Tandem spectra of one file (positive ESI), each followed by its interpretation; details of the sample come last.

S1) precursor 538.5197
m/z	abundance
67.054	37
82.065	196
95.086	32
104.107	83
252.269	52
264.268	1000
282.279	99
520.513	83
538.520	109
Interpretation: [M+H]+ of Cer 18:1;O2/16:0, C34H67NO3 (rule-based lipid annotation). Double-bond positions are not determined. tR 3.9 min.
Peak assignments: m/z 538.520 C34H68NO3+ precursor | m/z 282.279 C18H36NO+ | m/z 264.268 C18H34N+ | m/z 252.269 C17H34N+ | m/z 82.065 C5H8N+

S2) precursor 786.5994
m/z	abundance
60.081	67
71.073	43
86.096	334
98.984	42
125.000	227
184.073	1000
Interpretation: phosphatidylcholine; PC 36:2; C44H84NO8P; [M+H]+. tR 3.3 min.
Peak assignments: m/z 184.073 C5H15NO4P+ | m/z 125.000 C2H6O4P+ | m/z 98.984 H4O4P+ | m/z 86.096 C5H12N+ | m/z 60.081 C3H10N+

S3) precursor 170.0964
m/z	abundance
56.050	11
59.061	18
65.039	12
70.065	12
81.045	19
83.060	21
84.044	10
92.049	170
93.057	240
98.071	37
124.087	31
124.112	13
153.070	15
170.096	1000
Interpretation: The ion is C12H12N+. Likely class: Benzene and substituted derivatives. tR 3.8 min.
Peak assignments: m/z 170.096 C12H12N+ precursor | m/z 153.070 C12H9+ | m/z 93.057 C6H7N+• | m/z 92.049 C6H6N+ | m/z 70.065 C4H8N+ | m/z 65.039 C5H5+ | m/z 56.050 C3H6N+

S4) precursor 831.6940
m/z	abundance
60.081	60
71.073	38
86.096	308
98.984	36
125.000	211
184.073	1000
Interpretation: The ion is C47H96N2O7P+. This ion alone may not settle the call. tR 3.6 min.
Peak assignments: m/z 184.073 C5H15NO4P+ | m/z 125.000 C2H6O4P+ | m/z 86.096 C5H12N+ | m/z 60.081 C3H10N+

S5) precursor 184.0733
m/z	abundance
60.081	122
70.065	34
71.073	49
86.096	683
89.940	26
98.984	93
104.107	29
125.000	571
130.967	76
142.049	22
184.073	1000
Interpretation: The ion is C5H15NO4P+. May be an in-source fragment. tR 3.7 min.
Peak assignments: m/z 184.073 C5H15NO4P+ precursor | m/z 125.000 C2H6O4P+ | m/z 104.107 C5H14NO+ | m/z 98.984 H4O4P+ | m/z 86.096 C5H12N+ | m/z 70.065 C4H8N+ | m/z 60.081 C3H10N+

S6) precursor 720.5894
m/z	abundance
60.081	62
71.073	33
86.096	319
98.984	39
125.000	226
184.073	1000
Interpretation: Lipid: PC O-32:0 (C40H82NO7P, [M+H]+). tR 3.8 min.
Peak assignments: m/z 184.073 C5H15NO4P+ | m/z 125.000 C2H6O4P+ | m/z 86.096 C5H12N+ | m/z 60.081 C3H10N+

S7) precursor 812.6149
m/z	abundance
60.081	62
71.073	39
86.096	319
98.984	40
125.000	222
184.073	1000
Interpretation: phosphatidylcholine; PC 38:3; C46H86NO8P; [M+H]+. tR 3.6 min.
Peak assignments: m/z 184.073 C5H15NO4P+ | m/z 125.000 C2H6O4P+ | m/z 86.096 C5H12N+ | m/z 60.081 C3H10N+

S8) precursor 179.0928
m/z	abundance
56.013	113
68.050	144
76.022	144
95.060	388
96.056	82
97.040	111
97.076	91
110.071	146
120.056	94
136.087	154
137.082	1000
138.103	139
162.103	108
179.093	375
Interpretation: The ion is C8H11N4O+. tR 3.8 min.
Peak assignments: m/z 179.093 C8H11N4O+ precursor | m/z 137.082 C6H9N4+ | m/z 136.087 C7H10N3+ | m/z 120.056 C6H6N3+ | m/z 110.071 C5H8N3+ | m/z 97.076 C5H9N2+ | m/z 97.040 C4H5N2O+ | m/z 96.056 C4H6N3+ | m/z 95.060 C5H7N2+ | m/z 68.050 C4H6N+ | m/z 56.013 C2H2NO+

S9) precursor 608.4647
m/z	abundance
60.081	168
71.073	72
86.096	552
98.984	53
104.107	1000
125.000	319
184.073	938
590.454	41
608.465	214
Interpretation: Lipid: LPC 24:0 (C32H66NO7P, [M+H]+). tR 3.4 min.
Peak assignments: m/z 608.465 C32H67NO7P+ precursor | m/z 590.454 C32H65NO6P+ | m/z 184.073 C5H15NO4P+ | m/z 125.000 C2H6O4P+ | m/z 104.107 C5H14NO+ | m/z 98.984 H4O4P+ | m/z 86.096 C5H12N+ | m/z 60.081 C3H10N+

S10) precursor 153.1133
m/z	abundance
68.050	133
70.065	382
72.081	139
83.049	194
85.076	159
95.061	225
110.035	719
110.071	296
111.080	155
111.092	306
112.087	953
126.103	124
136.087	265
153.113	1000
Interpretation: The ion is C7H13N4+. tR 3.6 min.
Peak assignments: m/z 153.113 C7H13N4+ precursor | m/z 136.087 C7H10N3+ | m/z 126.103 C6H12N3+ | m/z 112.087 C5H10N3+ | m/z 111.092 C6H11N2+ | m/z 110.071 C5H8N3+ | m/z 95.061 C5H7N2+ | m/z 85.076 C4H9N2+ | m/z 72.081 C4H10N+ | m/z 70.065 C4H8N+ | m/z 68.050 C4H6N+

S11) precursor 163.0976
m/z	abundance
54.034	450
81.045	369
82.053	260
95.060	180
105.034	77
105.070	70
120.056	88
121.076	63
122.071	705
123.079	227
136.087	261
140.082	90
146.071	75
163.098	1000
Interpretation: The ion is C8H11N4+. tR 3.6 min.
Peak assignments: m/z 163.098 C8H11N4+ precursor | m/z 146.071 C8H8N3+ | m/z 136.087 C7H10N3+ | m/z 123.079 C6H9N3+• | m/z 122.071 C6H8N3+ | m/z 121.076 C7H9N2+ | m/z 120.056 C6H6N3+ | m/z 95.060 C5H7N2+ | m/z 81.045 C4H5N2+ | m/z 54.034 C3H4N+

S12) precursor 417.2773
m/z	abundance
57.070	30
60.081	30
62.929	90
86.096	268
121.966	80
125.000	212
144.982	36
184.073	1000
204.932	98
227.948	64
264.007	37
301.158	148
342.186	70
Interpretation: No confident match or formula. tR 3.6 min.

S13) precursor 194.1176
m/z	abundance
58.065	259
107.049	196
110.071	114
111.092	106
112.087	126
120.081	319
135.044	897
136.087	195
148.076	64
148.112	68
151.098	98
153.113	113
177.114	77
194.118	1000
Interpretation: The ion is C11H16NO2+. tR 3.9 min.
Peak assignments: m/z 194.118 C11H16NO2+ precursor | m/z 148.112 C10H14N+ | m/z 148.076 C9H10NO+ | m/z 135.044 C8H7O2+ | m/z 120.081 C8H10N+ | m/z 107.049 C7H7O+ | m/z 58.065 C3H8N+

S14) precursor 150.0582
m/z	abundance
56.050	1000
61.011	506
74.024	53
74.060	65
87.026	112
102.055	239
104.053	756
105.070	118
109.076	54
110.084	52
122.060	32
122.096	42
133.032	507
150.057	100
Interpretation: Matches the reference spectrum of Methionine. Formula C5H11NO2S, ion [M+H]+, structure CSCCC(N)C(=O)O. Isomers are not excluded. tR 3.6 min.
Peak assignments: m/z 150.057 C5H12NO2S+ precursor | m/z 133.032 C5H9O2S+ | m/z 104.053 C4H10NS+ | m/z 102.055 C4H8NO2+ | m/z 87.026 C4H7S+ | m/z 74.060 C3H8NO+ | m/z 74.024 C2H4NO2+ | m/z 61.011 C2H5S+ | m/z 56.050 C3H6N+

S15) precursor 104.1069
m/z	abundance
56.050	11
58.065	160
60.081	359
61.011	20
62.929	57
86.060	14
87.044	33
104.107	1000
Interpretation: The ion is C5H14NO+. Likely class: Organonitrogen compounds. May be an in-source fragment. tR 3.3 min.
Peak assignments: m/z 104.107 C5H14NO+ precursor | m/z 60.081 C3H10N+ | m/z 58.065 C3H8N+

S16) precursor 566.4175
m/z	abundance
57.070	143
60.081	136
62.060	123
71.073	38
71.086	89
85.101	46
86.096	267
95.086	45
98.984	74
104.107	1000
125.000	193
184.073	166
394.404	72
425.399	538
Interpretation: The ion is C29H61NO7P+. Likely class: Glycerophospholipids. tR 3.4 min.
Peak assignments: m/z 425.399 C27H53O3+ | m/z 394.404 C26H52NO+ | m/z 184.073 C5H15NO4P+ | m/z 125.000 C2H6O4P+ | m/z 104.107 C5H14NO+ | m/z 98.984 H4O4P+ | m/z 95.086 C7H11+ | m/z 86.096 C5H12N+ | m/z 85.101 C6H13+ | m/z 71.086 C5H11+ | m/z 62.060 C2H8NO+ | m/z 60.081 C3H10N+ | m/z 57.070 C4H9+

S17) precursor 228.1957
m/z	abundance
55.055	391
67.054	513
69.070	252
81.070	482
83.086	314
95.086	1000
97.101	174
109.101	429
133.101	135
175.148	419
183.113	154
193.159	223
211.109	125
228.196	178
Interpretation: The ion is C13H26NO2+. tR 3.3 min.
Peak assignments: m/z 228.196 C13H26NO2+ precursor | m/z 193.159 C13H21O+ | m/z 175.148 C13H19+ | m/z 133.101 C10H13+ | m/z 109.101 C8H13+ | m/z 97.101 C7H13+ | m/z 95.086 C7H11+ | m/z 83.086 C6H11+ | m/z 81.070 C6H9+ | m/z 69.070 C5H9+ | m/z 67.054 C5H7+ | m/z 55.055 C4H7+

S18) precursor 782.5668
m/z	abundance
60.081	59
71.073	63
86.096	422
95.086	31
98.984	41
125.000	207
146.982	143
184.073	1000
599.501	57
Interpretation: The ion is C42H82NNaO8P+. Likely class: Glycerophospholipids. tR 3.4 min.
Peak assignments: m/z 599.501 C37H68NaO4+ | m/z 146.982 C2H5NaO4P+ | m/z 86.096 C5H12N+ | m/z 60.081 C3H10N+

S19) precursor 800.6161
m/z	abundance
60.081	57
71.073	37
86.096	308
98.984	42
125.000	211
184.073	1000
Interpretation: The ion is C45H87NO8P+. Likely class: Glycerophospholipids. tR 3.7 min.
Peak assignments: m/z 184.073 C5H15NO4P+ | m/z 125.000 C2H6O4P+ | m/z 98.984 H4O4P+ | m/z 86.096 C5H12N+ | m/z 60.081 C3H10N+

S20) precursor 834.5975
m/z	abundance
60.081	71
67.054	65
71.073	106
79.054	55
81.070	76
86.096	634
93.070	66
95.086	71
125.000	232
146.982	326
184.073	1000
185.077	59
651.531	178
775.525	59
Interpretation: Lipid PC 40:6 (C48H84NO8P, [M+H]+); chains and positions are not fixed. tR 3.7 min.
Peak assignments: m/z 775.525 C45H76O8P+ | m/z 651.531 C36H76O7P+ | m/z 184.073 C5H15NO4P+ | m/z 125.000 C2H6O4P+ | m/z 95.086 C7H11+ | m/z 93.070 C7H9+ | m/z 86.096 C5H12N+ | m/z 81.070 C6H9+ | m/z 79.054 C6H7+ | m/z 67.054 C5H7+ | m/z 60.081 C3H10N+

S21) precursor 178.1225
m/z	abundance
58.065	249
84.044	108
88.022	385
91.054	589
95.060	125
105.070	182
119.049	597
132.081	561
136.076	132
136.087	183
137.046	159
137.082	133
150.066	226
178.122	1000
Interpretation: The ion is C11H16NO+. tR 3.4 min.
Peak assignments: m/z 178.122 C11H16NO+ precursor | m/z 136.076 C8H10NO+ | m/z 132.081 C9H10N+ | m/z 119.049 C8H7O+ | m/z 105.070 C8H9+ | m/z 91.054 C7H7+ | m/z 84.044 C4H6NO+ | m/z 58.065 C3H8N+

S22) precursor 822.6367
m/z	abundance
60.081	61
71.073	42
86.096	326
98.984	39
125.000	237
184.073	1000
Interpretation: ether phosphatidylcholine; PC O-40:5; C48H88NO7P; [M+H]+. Sum composition; the individual chains are not resolved. tR 3.8 min.
Peak assignments: m/z 184.073 C5H15NO4P+ | m/z 125.000 C2H6O4P+ | m/z 86.096 C5H12N+ | m/z 60.081 C3H10N+

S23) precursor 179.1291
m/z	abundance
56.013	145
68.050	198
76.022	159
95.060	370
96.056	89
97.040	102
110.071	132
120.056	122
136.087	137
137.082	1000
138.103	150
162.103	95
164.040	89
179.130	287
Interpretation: The ion is C9H15N4+. tR 3.9 min.
Peak assignments: m/z 179.130 C9H15N4+ precursor | m/z 162.103 C9H12N3+ | m/z 138.103 C7H12N3+ | m/z 137.082 C6H9N4+ | m/z 136.087 C7H10N3+ | m/z 120.056 C6H6N3+ | m/z 110.071 C5H8N3+ | m/z 96.056 C4H6N3+ | m/z 95.060 C5H7N2+ | m/z 68.050 C4H6N+

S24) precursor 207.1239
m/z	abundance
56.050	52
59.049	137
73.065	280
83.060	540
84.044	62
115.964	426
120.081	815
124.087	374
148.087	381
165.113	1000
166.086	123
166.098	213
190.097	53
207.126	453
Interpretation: Ion formula probably C10H15N4O+. tR 3.7 min.
Peak assignments: m/z 207.126 C10H15N4O+ precursor | m/z 190.097 C10H12N3O+ | m/z 166.098 C8H12N3O+ | m/z 165.113 C8H13N4+ | m/z 148.087 C8H10N3+ | m/z 124.087 C6H10N3+ | m/z 120.081 C8H10N+ | m/z 84.044 C4H6NO+ | m/z 83.060 C4H7N2+ | m/z 73.065 C4H9O+ | m/z 59.049 C3H7O+ | m/z 56.050 C3H6N+

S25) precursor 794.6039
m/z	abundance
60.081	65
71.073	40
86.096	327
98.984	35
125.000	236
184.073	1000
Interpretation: Lipid: PC O-38:5 (C46H84NO7P, [M+H]+). tR 3.4 min.
Peak assignments: m/z 184.073 C5H15NO4P+ | m/z 125.000 C2H6O4P+ | m/z 86.096 C5H12N+ | m/z 60.081 C3H10N+

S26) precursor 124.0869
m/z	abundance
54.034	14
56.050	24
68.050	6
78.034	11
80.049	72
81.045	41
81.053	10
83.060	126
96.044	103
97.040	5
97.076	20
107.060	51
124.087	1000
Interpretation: The ion is C6H10N3+. tR 3.5 min.
Peak assignments: m/z 124.087 C6H10N3+ precursor | m/z 107.060 C6H7N2+ | m/z 97.076 C5H9N2+ | m/z 83.060 C4H7N2+ | m/z 81.045 C4H5N2+ | m/z 80.049 C5H6N+ | m/z 78.034 C5H4N+ | m/z 68.050 C4H6N+ | m/z 56.050 C3H6N+ | m/z 54.034 C3H4N+

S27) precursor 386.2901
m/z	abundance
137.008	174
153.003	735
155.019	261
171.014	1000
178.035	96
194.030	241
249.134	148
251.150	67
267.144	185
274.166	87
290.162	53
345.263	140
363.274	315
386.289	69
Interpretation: Unassigned. tR 3.3 min.

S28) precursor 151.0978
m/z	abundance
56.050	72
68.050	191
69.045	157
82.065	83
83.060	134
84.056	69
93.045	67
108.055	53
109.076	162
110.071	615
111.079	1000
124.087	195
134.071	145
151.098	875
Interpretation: The ion is C7H11N4+. tR 3.9 min.
Peak assignments: m/z 151.098 C7H11N4+ precursor | m/z 134.071 C7H8N3+ | m/z 124.087 C6H10N3+ | m/z 110.071 C5H8N3+ | m/z 109.076 C6H9N2+ | m/z 108.055 C5H6N3+ | m/z 93.045 C5H5N2+ | m/z 84.056 C3H6N3+ | m/z 83.060 C4H7N2+ | m/z 82.065 C5H8N+ | m/z 69.045 C3H5N2+ | m/z 68.050 C4H6N+ | m/z 56.050 C3H6N+

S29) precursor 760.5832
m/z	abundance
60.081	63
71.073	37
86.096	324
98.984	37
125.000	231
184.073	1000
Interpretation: Fragments are those of a phosphatidylcholine. Mass fits PC 34:1, C42H82NO8P, as [M+H]+. tR 3.9 min.
Peak assignments: m/z 184.073 C5H15NO4P+ | m/z 125.000 C2H6O4P+ | m/z 86.096 C5H12N+ | m/z 60.081 C3H10N+

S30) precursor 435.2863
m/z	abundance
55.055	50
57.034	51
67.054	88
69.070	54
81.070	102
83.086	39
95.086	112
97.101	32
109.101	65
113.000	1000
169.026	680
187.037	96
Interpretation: Ion C22H44O6P+, likely [M+H]+ of C22H43O6P; structure open. tR 3.5 min.
Peak assignments: m/z 187.037 C4H12O6P+ | m/z 169.026 C4H10O5P+ | m/z 113.000 CH6O4P+ | m/z 109.101 C8H13+ | m/z 95.086 C7H11+ | m/z 81.070 C6H9+ | m/z 69.070 C5H9+ | m/z 67.054 C5H7+ | m/z 57.034 C3H5O+ | m/z 55.055 C4H7+
Structure candidates for C22H43O6P [M+H]+, most likely first: CCCCCCCCC=CCCCCCCC=COCC(O)COP(=O)(O)OC (in silico) (0.15) | something else (0.85)

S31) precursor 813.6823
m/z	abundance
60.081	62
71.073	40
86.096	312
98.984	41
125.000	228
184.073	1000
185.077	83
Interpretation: SM 42:2;O2, C47H93N2O6P, [M+H]+; sphingomyelin by its class-specific fragments. tR 3.3 min.
Peak assignments: m/z 184.073 C5H15NO4P+ | m/z 125.000 C2H6O4P+ | m/z 98.984 H4O4P+ | m/z 86.096 C5H12N+ | m/z 60.081 C3H10N+

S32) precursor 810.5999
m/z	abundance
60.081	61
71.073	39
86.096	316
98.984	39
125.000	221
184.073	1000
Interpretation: [M+H]+ of PC 38:4, C46H84NO8P (rule-based lipid annotation). tR 3.4 min.
Peak assignments: m/z 184.073 C5H15NO4P+ | m/z 125.000 C2H6O4P+ | m/z 86.096 C5H12N+ | m/z 60.081 C3H10N+

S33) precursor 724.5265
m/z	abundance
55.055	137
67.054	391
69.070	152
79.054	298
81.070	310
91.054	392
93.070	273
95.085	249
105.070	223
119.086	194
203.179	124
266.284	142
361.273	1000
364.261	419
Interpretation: The ion is C41H75NO7P+. Likely class: Glycerophospholipids. tR 3.9 min.
Peak assignments: m/z 364.261 C18H39NO4P+ | m/z 361.273 C23H37O3+ | m/z 266.284 C18H36N+ | m/z 203.179 C15H23+ | m/z 119.086 C9H11+ | m/z 105.070 C8H9+ | m/z 95.085 C7H11+ | m/z 93.070 C7H9+ | m/z 91.054 C7H7+ | m/z 81.070 C6H9+ | m/z 79.054 C6H7+ | m/z 69.070 C5H9+ | m/z 67.054 C5H7+ | m/z 55.055 C4H7+

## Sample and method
Mass spectrometer: Q Exactive
Sample: method: C8 reverse phase, positive mode, Q Exactive ddMS2; run type: blank
Study: Mice GIMap Small-Intestine Positive
